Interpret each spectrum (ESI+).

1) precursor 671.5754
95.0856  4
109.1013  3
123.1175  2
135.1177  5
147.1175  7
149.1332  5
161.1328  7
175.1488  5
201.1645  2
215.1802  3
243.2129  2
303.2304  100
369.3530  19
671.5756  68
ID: [M+Na]+ of CE 18:2, C45H76O2. Confidence 1.00. Retention 1737 s.
Peak assignments: 671.5756: C45H76NaO2+ (precursor); 369.3530: C27H45+; 303.2304: C18H32NaO2+; 175.1488: C13H19+; 161.1328: C12H17+; 149.1332: C11H17+; 147.1175: C11H15+; 135.1177: C10H15+

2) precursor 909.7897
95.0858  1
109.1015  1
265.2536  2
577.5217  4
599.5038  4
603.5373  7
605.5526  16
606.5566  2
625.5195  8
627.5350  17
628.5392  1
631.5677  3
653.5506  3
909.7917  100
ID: Likely formula C57H106O6 ([M+Na]+, ion C57H106NaO6+). Likely class: Glycerolipids. Confidence 0.96. Retention 1739 s.
Peak assignments: 909.7917: C57H106NaO6+ (precursor); 653.5506: C41H74NaO4+; 625.5195: C39H70NaO4+; 603.5373: C39H71O4+; 577.5217: C37H69O4+; 265.2536: C18H33O+; 109.1015: C8H13+; 95.0858: C7H11+

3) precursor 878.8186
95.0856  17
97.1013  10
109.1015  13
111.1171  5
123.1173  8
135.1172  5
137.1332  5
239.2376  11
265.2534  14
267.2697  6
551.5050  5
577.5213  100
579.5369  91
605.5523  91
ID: Lipid: TG 52:1 (C55H104O6, [M+NH4]+). Retention 1745 s.
Peak assignments: 605.5523: C39H73O4+; 579.5369: C37H71O4+; 577.5213: C37H69O4+; 551.5050: C35H67O4+; 267.2697: C18H35O+; 265.2534: C18H33O+; 239.2376: C16H31O+; 137.1332: C10H17+; 135.1172: C10H15+; 123.1173: C9H15+; 111.1171: C8H15+; 109.1015: C8H13+; 97.1013: C7H13+; 95.0856: C7H11+

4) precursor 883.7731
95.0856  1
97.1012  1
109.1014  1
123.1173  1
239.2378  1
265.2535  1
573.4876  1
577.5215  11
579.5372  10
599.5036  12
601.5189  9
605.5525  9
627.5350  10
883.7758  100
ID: Likely formula C55H104O6 ([M+Na]+, ion C55H104NaO6+). Likely class: Glycerolipids. Confidence 0.99. Retention 1746 s.
Peak assignments: 883.7758: C55H104NaO6+ (precursor); 627.5350: C39H72NaO4+; 599.5036: C37H68NaO4+; 579.5372: C37H71O4+; 577.5215: C37H69O4+; 265.2535: C18H33O+; 239.2378: C16H31O+; 123.1173: C9H15+; 109.1014: C8H13+; 97.1012: C7H13+; 95.0856: C7H11+

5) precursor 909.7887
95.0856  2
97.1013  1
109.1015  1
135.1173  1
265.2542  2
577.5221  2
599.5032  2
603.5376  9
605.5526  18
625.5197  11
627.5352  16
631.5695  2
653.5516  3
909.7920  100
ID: Likely formula C57H106O6 ([M+Na]+, ion C57H106NaO6+). Likely class: Glycerolipids. Confidence 0.93. Retention 1748 s.
Peak assignments: 909.7920: C57H106NaO6+ (precursor); 653.5516: C41H74NaO4+; 631.5695: C41H75O4+; 625.5197: C39H70NaO4+; 603.5376: C39H71O4+; 577.5221: C37H69O4+; 265.2542: C18H33O+; 135.1173: C10H15+; 109.1015: C8H13+; 97.1013: C7H13+; 95.0856: C7H11+

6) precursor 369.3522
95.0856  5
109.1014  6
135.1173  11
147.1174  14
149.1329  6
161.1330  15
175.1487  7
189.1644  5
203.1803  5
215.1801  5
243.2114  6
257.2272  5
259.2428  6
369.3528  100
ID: The ion is C27H45+. Likely class: Steroids and steroid derivatives. Confidence 1.00. Retention 1751 s.
Peak assignments: 369.3528: C27H45+ (precursor); 259.2428: C19H31+; 257.2272: C19H29+; 243.2114: C18H27+; 215.1801: C16H23+; 203.1803: C15H23+; 189.1644: C14H21+; 175.1487: C13H19+; 161.1330: C12H17+; 149.1329: C11H17+; 147.1174: C11H15+; 135.1173: C10H15+; 109.1014: C8H13+; 95.0856: C7H11+

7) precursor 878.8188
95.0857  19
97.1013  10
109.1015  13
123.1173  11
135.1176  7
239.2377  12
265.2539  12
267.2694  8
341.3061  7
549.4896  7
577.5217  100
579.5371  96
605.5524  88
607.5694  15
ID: triacylglycerol; TG 52:1; C55H104O6; [M+NH4]+. Retention 1753 s.
Peak assignments: 607.5694: C39H75O4+; 605.5524: C39H73O4+; 579.5371: C37H71O4+; 577.5217: C37H69O4+; 549.4896: C35H65O4+; 341.3061: C21H41O3+; 267.2694: C18H35O+; 265.2539: C18H33O+; 239.2377: C16H31O+; 135.1176: C10H15+; 123.1173: C9H15+; 109.1015: C8H13+; 97.1013: C7H13+; 95.0857: C7H11+

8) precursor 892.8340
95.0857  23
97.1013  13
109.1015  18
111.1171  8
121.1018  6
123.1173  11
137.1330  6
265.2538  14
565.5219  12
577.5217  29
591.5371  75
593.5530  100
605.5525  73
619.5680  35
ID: [M+NH4]+ of TG 53:1, C56H106O6 (rule-based lipid annotation). Retention 1754 s.
Peak assignments: 619.5680: C40H75O4+; 605.5525: C39H73O4+; 593.5530: C38H73O4+; 591.5371: C38H71O4+; 577.5217: C37H69O4+; 565.5219: C36H69O4+; 265.2538: C18H33O+; 137.1330: C10H17+; 123.1173: C9H15+; 121.1018: C9H13+; 111.1171: C8H15+; 109.1015: C8H13+; 97.1013: C7H13+; 95.0857: C7H11+

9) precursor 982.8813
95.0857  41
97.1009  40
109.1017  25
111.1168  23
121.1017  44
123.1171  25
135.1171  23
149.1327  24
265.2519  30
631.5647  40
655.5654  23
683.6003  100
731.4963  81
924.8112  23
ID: The ion is C63H116NO6+. Likely class: Glycerolipids. Confidence 0.97. Retention 1757 s.
Peak assignments: 683.6003: C45H79O4+; 655.5654: C43H75O4+; 149.1327: C11H17+; 135.1171: C10H15+; 123.1171: C9H15+; 121.1017: C9H13+; 111.1168: C8H15+; 109.1017: C8H13+; 97.1009: C7H13+; 95.0857: C7H11+

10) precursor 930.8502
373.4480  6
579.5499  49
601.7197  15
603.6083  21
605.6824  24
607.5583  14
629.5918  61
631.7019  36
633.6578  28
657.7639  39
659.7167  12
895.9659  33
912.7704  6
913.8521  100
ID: The ion is C59H112NO6+. Likely class: Glycerolipids. Confidence 0.95. Retention 1759 s.
Peak assignments: 913.8521: C59H111NO5+•; 633.6578: C43H85O2+; 629.5918: C42H77O3+; 603.6083: C41H79O2+

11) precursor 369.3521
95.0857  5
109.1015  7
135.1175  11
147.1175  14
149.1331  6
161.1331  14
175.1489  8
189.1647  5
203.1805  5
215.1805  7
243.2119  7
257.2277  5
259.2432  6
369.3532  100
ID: The ion is C27H45+. Likely class: Steroids and steroid derivatives. Confidence 1.00. Retention 1761 s.
Peak assignments: 369.3532: C27H45+ (precursor); 259.2432: C19H31+; 257.2277: C19H29+; 243.2119: C18H27+; 215.1805: C16H23+; 203.1805: C15H23+; 189.1647: C14H21+; 175.1489: C13H19+; 161.1331: C12H17+; 149.1331: C11H17+; 147.1175: C11H15+; 135.1175: C10H15+; 109.1015: C8H13+; 95.0857: C7H11+

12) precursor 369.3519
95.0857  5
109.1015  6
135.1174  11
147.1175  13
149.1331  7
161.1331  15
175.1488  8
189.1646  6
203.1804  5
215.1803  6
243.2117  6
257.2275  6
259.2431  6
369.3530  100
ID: The ion is C27H45+. Likely class: Steroids and steroid derivatives. Confidence 1.00. Retention 1769 s.
Peak assignments: 369.3530: C27H45+ (precursor); 259.2431: C19H31+; 257.2275: C19H29+; 243.2117: C18H27+; 215.1803: C16H23+; 203.1804: C15H23+; 189.1646: C14H21+; 175.1488: C13H19+; 161.1331: C12H17+; 149.1331: C11H17+; 147.1175: C11H15+; 135.1174: C10H15+; 109.1015: C8H13+; 95.0857: C7H11+

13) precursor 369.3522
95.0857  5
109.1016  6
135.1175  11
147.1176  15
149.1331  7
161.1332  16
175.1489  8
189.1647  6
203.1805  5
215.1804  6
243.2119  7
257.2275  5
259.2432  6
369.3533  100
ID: The ion is C27H45+. Confidence 1.00. Retention 1779 s.
Peak assignments: 369.3533: C27H45+ (precursor); 259.2432: C19H31+; 257.2275: C19H29+; 243.2119: C18H27+; 215.1804: C16H23+; 203.1805: C15H23+; 189.1647: C14H21+; 175.1489: C13H19+; 161.1332: C12H17+; 149.1331: C11H17+; 147.1176: C11H15+; 135.1175: C10H15+; 109.1016: C8H13+; 95.0857: C7H11+

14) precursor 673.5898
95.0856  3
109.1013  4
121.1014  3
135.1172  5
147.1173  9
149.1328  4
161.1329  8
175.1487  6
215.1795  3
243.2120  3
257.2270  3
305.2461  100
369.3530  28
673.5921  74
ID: Likely formula C45H78O2 ([M+Na]+, ion C45H78NaO2+). Confidence 0.97. Retention 1782 s.
Peak assignments: 673.5921: C45H78NaO2+ (precursor); 369.3530: C27H45+; 305.2461: C18H34NaO2+; 175.1487: C13H19+; 161.1329: C12H17+; 149.1328: C11H17+; 147.1173: C11H15+; 135.1172: C10H15+; 109.1013: C8H13+

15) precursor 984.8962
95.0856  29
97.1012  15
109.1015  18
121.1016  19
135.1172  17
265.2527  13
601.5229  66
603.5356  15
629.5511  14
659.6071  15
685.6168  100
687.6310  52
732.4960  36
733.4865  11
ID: triacylglycerol; TG 60:4; C63H114O6; [M+NH4]+. Retention 1787 s.
Peak assignments: 687.6310: C45H83O4+; 685.6168: C45H81O4+; 629.5511: C41H73O4+; 603.5356: C39H71O4+; 601.5229: C39H69O4+; 265.2527: C18H33O+; 135.1172: C10H15+; 121.1016: C9H13+; 109.1015: C8H13+; 97.1012: C7H13+; 95.0856: C7H11+

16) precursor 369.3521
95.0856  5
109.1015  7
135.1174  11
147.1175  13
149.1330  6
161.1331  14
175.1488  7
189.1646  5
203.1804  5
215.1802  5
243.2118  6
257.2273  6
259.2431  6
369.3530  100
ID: The ion is C27H45+. Likely class: Steroids and steroid derivatives. Confidence 1.00. Retention 1789 s.
Peak assignments: 369.3530: C27H45+ (precursor); 259.2431: C19H31+; 257.2273: C19H29+; 243.2118: C18H27+; 215.1802: C16H23+; 203.1804: C15H23+; 189.1646: C14H21+; 175.1488: C13H19+; 161.1331: C12H17+; 149.1330: C11H17+; 147.1175: C11H15+; 135.1174: C10H15+; 109.1015: C8H13+; 95.0856: C7H11+

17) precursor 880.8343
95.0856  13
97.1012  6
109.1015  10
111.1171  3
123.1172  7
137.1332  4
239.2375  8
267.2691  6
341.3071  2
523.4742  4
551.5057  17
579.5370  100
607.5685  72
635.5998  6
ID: Lipid: TG 52:0 (C55H106O6, [M+NH4]+). Only the total of carbons and double bonds is known. Retention 1791 s.
Peak assignments: 635.5998: C41H79O4+; 607.5685: C39H75O4+; 579.5370: C37H71O4+; 551.5057: C35H67O4+; 267.2691: C18H35O+; 239.2375: C16H31O+; 123.1172: C9H15+; 109.1015: C8H13+; 97.1012: C7H13+; 95.0856: C7H11+

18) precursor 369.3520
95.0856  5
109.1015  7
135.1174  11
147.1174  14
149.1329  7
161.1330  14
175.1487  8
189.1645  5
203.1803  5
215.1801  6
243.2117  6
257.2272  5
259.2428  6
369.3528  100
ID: The ion is C27H45+. Likely class: Steroids and steroid derivatives. Confidence 1.00. Retention 1800 s.
Peak assignments: 369.3528: C27H45+ (precursor); 259.2428: C19H31+; 257.2272: C19H29+; 243.2117: C18H27+; 215.1801: C16H23+; 203.1803: C15H23+; 189.1645: C14H21+; 175.1487: C13H19+; 161.1330: C12H17+; 149.1329: C11H17+; 147.1174: C11H15+; 135.1174: C10H15+; 109.1015: C8H13+; 95.0856: C7H11+

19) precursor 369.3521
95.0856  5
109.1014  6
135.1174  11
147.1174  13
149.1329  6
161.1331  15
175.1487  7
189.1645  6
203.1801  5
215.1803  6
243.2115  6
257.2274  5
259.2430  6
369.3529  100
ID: The ion is C27H45+. Confidence 1.00. Retention 1810 s.
Peak assignments: 369.3529: C27H45+ (precursor); 259.2430: C19H31+; 257.2274: C19H29+; 243.2115: C18H27+; 215.1803: C16H23+; 203.1801: C15H23+; 189.1645: C14H21+; 175.1487: C13H19+; 161.1331: C12H17+; 149.1329: C11H17+; 147.1174: C11H15+; 135.1174: C10H15+; 109.1014: C8H13+; 95.0856: C7H11+

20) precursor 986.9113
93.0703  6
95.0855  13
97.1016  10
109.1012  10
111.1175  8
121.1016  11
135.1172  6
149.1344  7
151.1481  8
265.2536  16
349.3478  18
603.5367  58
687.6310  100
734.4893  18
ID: [M+NH4]+ of TG 60:3, C63H116O6 (rule-based lipid annotation). Retention 1821 s.
Peak assignments: 687.6310: C45H83O4+; 603.5367: C39H71O4+; 349.3478: C24H45O+; 265.2536: C18H33O+; 151.1481: C11H19+; 135.1172: C10H15+; 121.1016: C9H13+; 111.1175: C8H15+; 109.1012: C8H13+; 97.1016: C7H13+; 95.0855: C7H11+; 93.0703: C7H9+

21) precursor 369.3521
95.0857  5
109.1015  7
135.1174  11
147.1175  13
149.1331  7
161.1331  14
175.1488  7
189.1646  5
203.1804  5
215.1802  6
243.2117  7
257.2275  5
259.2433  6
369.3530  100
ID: The ion is C27H45+. Confidence 1.00. Retention 1828 s.
Peak assignments: 369.3530: C27H45+ (precursor); 259.2433: C19H31+; 257.2275: C19H29+; 243.2117: C18H27+; 215.1802: C16H23+; 203.1804: C15H23+; 189.1646: C14H21+; 175.1488: C13H19+; 161.1331: C12H17+; 149.1331: C11H17+; 147.1175: C11H15+; 135.1174: C10H15+; 109.1015: C8H13+; 95.0857: C7H11+

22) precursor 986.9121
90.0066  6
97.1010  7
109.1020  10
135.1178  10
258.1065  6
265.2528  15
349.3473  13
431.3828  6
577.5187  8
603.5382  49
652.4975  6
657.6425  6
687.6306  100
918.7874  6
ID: triacylglycerol; TG 60:3; C63H116O6; [M+NH4]+. Sum composition; the individual chains are not resolved. Retention 1829 s.
Peak assignments: 687.6306: C45H83O4+; 657.6425: C41H85O5+; 603.5382: C39H71O4+; 577.5187: C37H69O4+; 349.3473: C24H45O+; 265.2528: C18H33O+; 135.1178: C10H15+; 109.1020: C8H13+; 97.1010: C7H13+

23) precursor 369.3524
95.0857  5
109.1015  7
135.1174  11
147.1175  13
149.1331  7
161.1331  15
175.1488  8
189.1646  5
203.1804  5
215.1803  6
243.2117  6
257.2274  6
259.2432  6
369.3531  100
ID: The ion is C27H45+. Likely class: Steroids and steroid derivatives. Confidence 1.00. Retention 1836 s.
Peak assignments: 369.3531: C27H45+ (precursor); 259.2432: C19H31+; 257.2274: C19H29+; 243.2117: C18H27+; 215.1803: C16H23+; 203.1804: C15H23+; 189.1646: C14H21+; 175.1488: C13H19+; 161.1331: C12H17+; 149.1331: C11H17+; 147.1175: C11H15+; 135.1174: C10H15+; 109.1015: C8H13+; 95.0857: C7H11+

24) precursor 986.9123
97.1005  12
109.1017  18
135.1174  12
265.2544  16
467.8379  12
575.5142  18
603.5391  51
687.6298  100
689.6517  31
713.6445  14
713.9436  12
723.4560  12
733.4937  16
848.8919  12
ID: triacylglycerol; TG 60:3; C63H116O6; [M+NH4]+. Only the total of carbons and double bonds is known. Retention 1838 s.
Peak assignments: 713.6445: C47H85O4+; 687.6298: C45H83O4+; 603.5391: C39H71O4+; 265.2544: C18H33O+; 135.1174: C10H15+; 109.1017: C8H13+; 97.1005: C7H13+

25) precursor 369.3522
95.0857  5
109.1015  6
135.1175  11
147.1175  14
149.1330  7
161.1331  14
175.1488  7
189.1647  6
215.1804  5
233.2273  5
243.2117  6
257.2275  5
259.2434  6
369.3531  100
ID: The ion is C27H45+. Confidence 1.00. Retention 1848 s.
Peak assignments: 369.3531: C27H45+ (precursor); 259.2434: C19H31+; 257.2275: C19H29+; 243.2117: C18H27+; 233.2273: C17H29+; 215.1804: C16H23+; 189.1647: C14H21+; 175.1488: C13H19+; 161.1331: C12H17+; 149.1330: C11H17+; 147.1175: C11H15+; 135.1175: C10H15+; 109.1015: C8H13+; 95.0857: C7H11+

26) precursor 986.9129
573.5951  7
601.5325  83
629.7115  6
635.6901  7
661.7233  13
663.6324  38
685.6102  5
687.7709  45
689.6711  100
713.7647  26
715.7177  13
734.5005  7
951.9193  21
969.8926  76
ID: The ion is C63H120NO6+. Likely class: Glycerolipids. Confidence 0.98. Retention 1855 s.
Peak assignments: 663.6324: C43H83O4+; 661.7233: C46H93O+

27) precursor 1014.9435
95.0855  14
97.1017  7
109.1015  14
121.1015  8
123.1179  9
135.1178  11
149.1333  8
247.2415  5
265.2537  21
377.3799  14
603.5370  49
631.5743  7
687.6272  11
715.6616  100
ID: Lipid: TG 62:3 (C65H120O6, [M+NH4]+). Retention 1877 s.
Peak assignments: 715.6616: C47H87O4+; 603.5370: C39H71O4+; 377.3799: C26H49O+; 265.2537: C18H33O+; 149.1333: C11H17+; 135.1178: C10H15+; 123.1179: C9H15+; 121.1015: C9H13+; 109.1015: C8H13+; 97.1017: C7H13+; 95.0855: C7H11+

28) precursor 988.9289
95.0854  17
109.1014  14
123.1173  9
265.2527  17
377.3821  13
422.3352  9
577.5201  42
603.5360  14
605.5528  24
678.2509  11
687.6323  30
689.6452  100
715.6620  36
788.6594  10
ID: Level 3: TG 60:2 | C63H118O6 | [M+NH4]+. Retention 1882 s.
Peak assignments: 715.6620: C47H87O4+; 689.6452: C45H85O4+; 687.6323: C45H83O4+; 605.5528: C39H73O4+; 603.5360: C39H71O4+; 577.5201: C37H69O4+; 265.2527: C18H33O+; 123.1173: C9H15+; 109.1014: C8H13+; 95.0854: C7H11+

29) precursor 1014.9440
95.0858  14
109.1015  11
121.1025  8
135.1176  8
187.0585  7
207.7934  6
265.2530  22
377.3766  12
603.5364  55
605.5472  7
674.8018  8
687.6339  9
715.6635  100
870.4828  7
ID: Lipid: TG 62:3 (C65H120O6, [M+NH4]+). Retention 1887 s.
Peak assignments: 715.6635: C47H87O4+; 687.6339: C45H83O4+; 603.5364: C39H71O4+; 265.2530: C18H33O+; 135.1176: C10H15+; 121.1025: C9H13+; 109.1015: C8H13+; 95.0858: C7H11+

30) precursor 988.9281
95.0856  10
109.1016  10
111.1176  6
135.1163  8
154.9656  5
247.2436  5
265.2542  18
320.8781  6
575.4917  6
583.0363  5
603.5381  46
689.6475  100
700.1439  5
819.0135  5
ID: triacylglycerol; TG 60:2; C63H118O6; [M+NH4]+. Retention 1892 s.
Peak assignments: 689.6475: C45H85O4+; 603.5381: C39H71O4+; 265.2542: C18H33O+; 247.2436: C18H31+; 135.1163: C10H15+; 111.1176: C8H15+; 109.1016: C8H13+; 95.0856: C7H11+

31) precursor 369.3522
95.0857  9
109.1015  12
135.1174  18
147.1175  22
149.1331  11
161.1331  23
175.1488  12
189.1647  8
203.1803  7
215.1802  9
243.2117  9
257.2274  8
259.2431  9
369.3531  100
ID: The ion is C27H45+. Likely class: Steroids and steroid derivatives. Confidence 1.00. Retention 1892 s.
Peak assignments: 369.3531: C27H45+ (precursor); 259.2431: C19H31+; 257.2274: C19H29+; 243.2117: C18H27+; 215.1802: C16H23+; 203.1803: C15H23+; 189.1647: C14H21+; 175.1488: C13H19+; 161.1331: C12H17+; 149.1331: C11H17+; 147.1175: C11H15+; 135.1174: C10H15+; 109.1015: C8H13+; 95.0857: C7H11+

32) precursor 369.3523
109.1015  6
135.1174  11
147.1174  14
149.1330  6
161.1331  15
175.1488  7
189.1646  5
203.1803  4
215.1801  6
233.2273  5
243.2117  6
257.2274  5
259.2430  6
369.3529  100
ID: The ion is C27H45+. Likely class: Steroids and steroid derivatives. Confidence 1.00. Retention 1900 s.
Peak assignments: 369.3529: C27H45+ (precursor); 259.2430: C19H31+; 257.2274: C19H29+; 243.2117: C18H27+; 233.2273: C17H29+; 215.1801: C16H23+; 203.1803: C15H23+; 189.1646: C14H21+; 175.1488: C13H19+; 161.1331: C12H17+; 149.1330: C11H17+; 147.1174: C11H15+; 135.1174: C10H15+; 109.1015: C8H13+

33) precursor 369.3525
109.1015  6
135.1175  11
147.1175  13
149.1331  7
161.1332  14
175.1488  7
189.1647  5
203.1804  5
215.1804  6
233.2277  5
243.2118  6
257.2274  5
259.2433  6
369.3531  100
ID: The ion is C27H45+. Likely class: Steroids and steroid derivatives. Confidence 1.00. Retention 1961 s.
Peak assignments: 369.3531: C27H45+ (precursor); 259.2433: C19H31+; 257.2274: C19H29+; 243.2118: C18H27+; 233.2277: C17H29+; 215.1804: C16H23+; 203.1804: C15H23+; 189.1647: C14H21+; 175.1488: C13H19+; 161.1332: C12H17+; 149.1331: C11H17+; 147.1175: C11H15+; 135.1175: C10H15+; 109.1015: C8H13+

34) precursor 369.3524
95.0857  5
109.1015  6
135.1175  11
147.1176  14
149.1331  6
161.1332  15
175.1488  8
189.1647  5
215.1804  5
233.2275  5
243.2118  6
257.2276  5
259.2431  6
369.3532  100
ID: The ion is C27H45+. Confidence 1.00. Retention 1971 s.
Peak assignments: 369.3532: C27H45+ (precursor); 259.2431: C19H31+; 257.2276: C19H29+; 243.2118: C18H27+; 233.2275: C17H29+; 215.1804: C16H23+; 189.1647: C14H21+; 175.1488: C13H19+; 161.1332: C12H17+; 149.1331: C11H17+; 147.1176: C11H15+; 135.1175: C10H15+; 109.1015: C8H13+; 95.0857: C7H11+

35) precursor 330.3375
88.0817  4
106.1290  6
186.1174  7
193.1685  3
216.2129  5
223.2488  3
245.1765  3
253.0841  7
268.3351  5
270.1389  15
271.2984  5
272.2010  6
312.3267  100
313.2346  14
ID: The ion is C20H44NO2+. Confidence 0.96. Retention 1990 s.
Peak assignments: 312.3267: C20H42NO+ (loss of H2O)

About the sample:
Organism: Homo sapiens
Mass spectrometer: LTQ Orbitrap Velos
Method: positive ion mode lipidomics, LC-MS/MS
Dose: 5 uM
Material: cultured cells (lipid extract)
Time: 72 h
Strain: Huh7 cell line
Dataset: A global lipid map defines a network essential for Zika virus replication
